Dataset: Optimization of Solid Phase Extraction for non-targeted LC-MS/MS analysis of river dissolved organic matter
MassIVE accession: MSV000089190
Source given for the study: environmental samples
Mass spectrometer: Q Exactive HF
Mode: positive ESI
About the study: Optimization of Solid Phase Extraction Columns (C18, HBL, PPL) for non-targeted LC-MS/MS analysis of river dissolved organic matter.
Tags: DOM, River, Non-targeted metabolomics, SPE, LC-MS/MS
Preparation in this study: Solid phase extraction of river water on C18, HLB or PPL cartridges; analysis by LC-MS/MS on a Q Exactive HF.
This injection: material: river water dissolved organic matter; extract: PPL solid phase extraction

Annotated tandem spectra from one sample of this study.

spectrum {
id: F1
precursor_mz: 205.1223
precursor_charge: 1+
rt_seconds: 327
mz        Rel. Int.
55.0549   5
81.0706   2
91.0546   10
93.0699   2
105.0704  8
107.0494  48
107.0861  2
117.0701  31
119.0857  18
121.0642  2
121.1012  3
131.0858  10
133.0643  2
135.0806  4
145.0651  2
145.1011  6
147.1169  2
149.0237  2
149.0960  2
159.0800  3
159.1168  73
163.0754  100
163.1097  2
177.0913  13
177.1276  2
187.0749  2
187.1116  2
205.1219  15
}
Ion formula C13H17O2+; adduct and structure open. Class: Phenylpropanoic acids.
Annotated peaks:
- 205.1219 C13H17O2+ (precursor)
- 177.0913 C11H13O2+ (loss of C2H4)
- 163.0754 C10H11O2+ (loss of C3H6)
- 159.1168 C12H15+ (loss of CH2O2)
- 145.1011 C11H13+ (loss of C2H4O2)
- 135.0806 C9H11O+ (loss of C4H6O)
- 131.0858 C10H11+ (loss of C3H6O2)
- 119.0857 C9H11+ (loss of C4H6O2)
- 117.0701 C9H9+ (loss of C4H8O2)
- 107.0494 C7H7O+ (loss of C6H10O)
- 105.0704 C8H9+
- 91.0546 C7H7+
- 55.0549 C4H7+

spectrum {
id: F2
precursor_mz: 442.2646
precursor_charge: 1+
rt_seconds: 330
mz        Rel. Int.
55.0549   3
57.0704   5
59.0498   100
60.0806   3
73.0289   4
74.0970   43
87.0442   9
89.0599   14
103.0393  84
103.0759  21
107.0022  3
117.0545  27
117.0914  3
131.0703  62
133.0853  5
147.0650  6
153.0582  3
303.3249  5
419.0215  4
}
Ion formula C19H40NO10+; adduct and structure open. Class: Carboxylic acids and derivatives.
Annotated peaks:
- 147.0650 C6H11O4+
- 133.0853 C6H13O3+
- 131.0703 C6H11O3+
- 117.0545 C5H9O3+
- 103.0759 C5H11O2+
- 103.0393 C4H7O3+
- 89.0599 C4H9O2+
- 87.0442 C4H7O2+
- 59.0498 C3H7O+
- 57.0704 C4H9+

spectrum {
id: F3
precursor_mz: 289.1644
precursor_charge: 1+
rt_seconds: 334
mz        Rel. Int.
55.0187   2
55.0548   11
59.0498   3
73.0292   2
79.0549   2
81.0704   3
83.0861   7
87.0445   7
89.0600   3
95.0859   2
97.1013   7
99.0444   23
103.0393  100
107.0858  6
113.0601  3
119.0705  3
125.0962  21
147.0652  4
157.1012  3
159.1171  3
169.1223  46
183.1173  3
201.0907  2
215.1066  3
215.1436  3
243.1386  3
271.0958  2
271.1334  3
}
Ion formula C14H25O6+; adduct and structure open.
Annotated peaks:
- 169.1223 C10H17O2+
- 147.0652 C6H11O4+
- 125.0962 C8H13O+
- 107.0858 C8H11+
- 103.0393 C4H7O3+
- 99.0444 C5H7O2+
- 97.1013 C7H13+
- 87.0445 C4H7O2+
- 83.0861 C6H11+
- 55.0548 C4H7+

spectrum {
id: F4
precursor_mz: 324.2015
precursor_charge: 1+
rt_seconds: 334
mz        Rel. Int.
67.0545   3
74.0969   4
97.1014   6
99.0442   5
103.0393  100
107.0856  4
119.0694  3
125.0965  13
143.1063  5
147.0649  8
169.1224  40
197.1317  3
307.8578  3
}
Likely formula C14H26O7 ([M+NH4]+, ion C14H30NO7+).
Annotated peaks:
- 169.1224 C10H17O2+
- 147.0649 C6H11O4+
- 143.1063 C8H15O2+
- 125.0965 C8H13O+
- 107.0856 C8H11+
- 103.0393 C4H7O3+
- 99.0442 C5H7O2+
- 97.1014 C7H13+

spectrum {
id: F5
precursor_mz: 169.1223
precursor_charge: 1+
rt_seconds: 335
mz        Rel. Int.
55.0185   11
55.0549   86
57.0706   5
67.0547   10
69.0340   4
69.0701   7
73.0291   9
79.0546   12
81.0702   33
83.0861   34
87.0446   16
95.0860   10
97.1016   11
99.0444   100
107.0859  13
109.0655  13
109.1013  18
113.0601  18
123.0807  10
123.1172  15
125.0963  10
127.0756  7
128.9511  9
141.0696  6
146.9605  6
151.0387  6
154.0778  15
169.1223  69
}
Ion formula C10H17O2+; adduct and structure open.
Annotated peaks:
- 169.1223 C10H17O2+ (precursor)
- 127.0756 C7H11O2+ (loss of C3H6)
- 125.0963 C8H13O+ (loss of C2H4O)
- 123.1172 C9H15+ (loss of CH2O2)
- 123.0807 C8H11O+ (loss of C2H6O)
- 113.0601 C6H9O2+ (loss of C4H8)
- 109.1013 C8H13+ (loss of C2H4O2)
- 109.0655 C7H9O+ (loss of C3H8O)
- 107.0859 C8H11+ (loss of C2H6O2)
- 99.0444 C5H7O2+ (loss of C5H10)
- 97.1016 C7H13+ (loss of C3H4O2)
- 95.0860 C7H11+ (loss of C3H6O2)
- 87.0446 C4H7O2+ (loss of C6H10)
- 83.0861 C6H11+ (loss of C4H6O2)
- 81.0702 C6H9+ (loss of C4H8O2)
- 79.0546 C6H7+ (loss of C4H10O2)
- 73.0291 C3H5O2+ (loss of C7H12)
- 69.0701 C5H9+
- 69.0340 C4H5O+
- 67.0547 C5H7+
- 57.0706 C4H9+
- 55.0549 C4H7+
- 55.0185 C3H3O+

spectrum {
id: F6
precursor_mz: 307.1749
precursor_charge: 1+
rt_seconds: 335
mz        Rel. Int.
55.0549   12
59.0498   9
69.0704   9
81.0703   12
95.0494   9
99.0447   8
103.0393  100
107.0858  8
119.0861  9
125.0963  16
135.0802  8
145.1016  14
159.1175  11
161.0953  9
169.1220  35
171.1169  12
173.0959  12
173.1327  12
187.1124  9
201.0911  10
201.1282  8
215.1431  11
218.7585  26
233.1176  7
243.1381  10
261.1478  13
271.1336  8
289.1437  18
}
Ion formula C14H27O7+; adduct and structure open. Another ion of the same compound would help confirm this.
Annotated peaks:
- 187.1124 C13H15O+
- 173.1327 C13H17+
- 173.0959 C12H13O+
- 171.1169 C13H15+
- 169.1220 C10H17O2+
- 159.1175 C12H15+
- 145.1016 C11H13+
- 135.0802 C9H11O+
- 125.0963 C8H13O+
- 119.0861 C9H11+
- 107.0858 C8H11+
- 103.0393 C4H7O3+
- 99.0447 C5H7O2+
- 95.0494 C6H7O+
- 81.0703 C6H9+
- 69.0704 C5H9+
- 59.0498 C3H7O+
- 55.0549 C4H7+

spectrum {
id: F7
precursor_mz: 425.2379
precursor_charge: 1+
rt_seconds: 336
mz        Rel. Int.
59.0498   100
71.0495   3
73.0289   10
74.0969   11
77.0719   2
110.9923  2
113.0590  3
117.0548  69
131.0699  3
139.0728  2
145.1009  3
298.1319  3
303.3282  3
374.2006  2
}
Ion formula C19H37O10+; adduct and structure open. Another ion of the same compound would help confirm this.
Annotated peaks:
- 117.0548 C5H9O3+
- 73.0289 C3H5O2+
- 59.0498 C3H7O+

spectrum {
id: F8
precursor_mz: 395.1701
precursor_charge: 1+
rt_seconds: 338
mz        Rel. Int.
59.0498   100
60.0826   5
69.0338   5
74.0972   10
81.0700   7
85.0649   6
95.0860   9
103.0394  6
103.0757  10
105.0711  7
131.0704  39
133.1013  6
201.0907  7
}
Likely formula C20H26O8 ([M+H]+, ion C20H27O8+).
Annotated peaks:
- 201.0907 C13H13O2+
- 133.1013 C10H13+
- 131.0704 C6H11O3+
- 103.0757 C5H11O2+
- 103.0394 C4H7O3+
- 95.0860 C7H11+
- 85.0649 C5H9O+
- 81.0700 C6H9+
- 69.0338 C4H5O+
- 59.0498 C3H7O+

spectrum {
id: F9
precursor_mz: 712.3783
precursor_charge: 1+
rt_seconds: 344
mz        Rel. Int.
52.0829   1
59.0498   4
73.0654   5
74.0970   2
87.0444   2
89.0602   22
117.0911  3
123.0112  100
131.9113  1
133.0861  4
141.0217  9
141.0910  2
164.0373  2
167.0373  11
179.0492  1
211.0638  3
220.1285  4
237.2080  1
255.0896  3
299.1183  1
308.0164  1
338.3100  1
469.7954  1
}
Best formula C40H47F2N7O3 as [M+H]+; not identified further.
Annotated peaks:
- 73.0654 C4H9O+
- 59.0498 C3H7O+

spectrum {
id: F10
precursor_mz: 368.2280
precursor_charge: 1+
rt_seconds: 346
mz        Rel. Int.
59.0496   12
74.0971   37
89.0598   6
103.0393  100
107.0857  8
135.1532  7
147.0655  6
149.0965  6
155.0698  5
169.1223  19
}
Ion formula C16H34NO8+; adduct and structure open. Class: Carboxylic acids and derivatives.
Annotated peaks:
- 169.1223 C10H17O2+
- 155.0698 C8H11O3+
- 149.0965 C10H13O+
- 147.0655 C6H11O4+
- 107.0857 C8H11+
- 103.0393 C4H7O3+
- 89.0598 C4H9O2+
- 59.0496 C3H7O+

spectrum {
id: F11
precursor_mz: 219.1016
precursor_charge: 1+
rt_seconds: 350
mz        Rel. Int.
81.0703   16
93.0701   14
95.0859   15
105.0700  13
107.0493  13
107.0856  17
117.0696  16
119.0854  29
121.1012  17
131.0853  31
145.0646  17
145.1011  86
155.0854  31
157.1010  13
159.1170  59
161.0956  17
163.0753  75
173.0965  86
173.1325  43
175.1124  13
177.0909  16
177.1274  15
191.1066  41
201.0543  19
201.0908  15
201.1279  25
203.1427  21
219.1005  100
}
Ion formula C13H15O3+; adduct and structure open.
Ranked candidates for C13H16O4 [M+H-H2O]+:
- Ibuprofen carboxy acid, CC(Cc1ccc(C(C)C(=O)O)cc1)C(=O)O: 0.14
- none of these: 0.86
Annotated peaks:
- 219.1005 C13H15O3+ (precursor)
- 201.0908 C13H13O2+ (loss of H2O)
- 191.1066 C12H15O2+ (loss of CO)
- 177.0909 C11H13O2+ (loss of C2H2O)
- 175.1124 C12H15O+ (loss of CO2)
- 173.0965 C12H13O+ (loss of CH2O2)
- 163.0753 C10H11O2+ (loss of C3H4O)
- 161.0956 C11H13O+ (loss of C2H2O2)
- 157.1010 C12H13+ (loss of CH2O3)
- 155.0854 C12H11+ (loss of CH2O2 + H2O)
- 145.1011 C11H13+ (loss of C2H2O3)
- 145.0646 C10H9O+ (loss of C3H6O2)
- 131.0853 C10H11+ (loss of C3H4O3)
- 121.1012 C9H13+ (loss of C4H2O3)
- 119.0854 C9H11+
- 117.0696 C9H9+
- 107.0856 C8H11+
- 107.0493 C7H7O+
- 105.0700 C8H9+
- 95.0859 C7H11+
- 93.0701 C7H9+
- 81.0703 C6H9+

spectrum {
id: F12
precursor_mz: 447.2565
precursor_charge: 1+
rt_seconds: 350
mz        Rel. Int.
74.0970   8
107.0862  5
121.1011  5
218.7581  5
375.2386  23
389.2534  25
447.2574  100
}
Likely formula C20H40O9 ([M+Na]+, ion C20H40NaO9+). Class: Carboxylic acids and derivatives.
Ranked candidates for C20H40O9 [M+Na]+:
- CCC(C)COCCOCCOCCOCCOCCOCCOCCC(=O)O: 0.30
- CCCCCCOCCOCCOCCOCCOCCOCCOCC(=O)O: 0.15
- CCCCCOCCOCCOCCOCCOCCOCCOCCC(=O)O: 0.07
- none of these: 0.48
Annotated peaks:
- 447.2574 C20H40NaO9+ (precursor)
- 389.2534 C20H37O7+ (loss of H3NaO2)
- 375.2386 C19H35O7+ (loss of CH5NaO2)
- 121.1011 C9H13+
- 107.0862 C8H11+
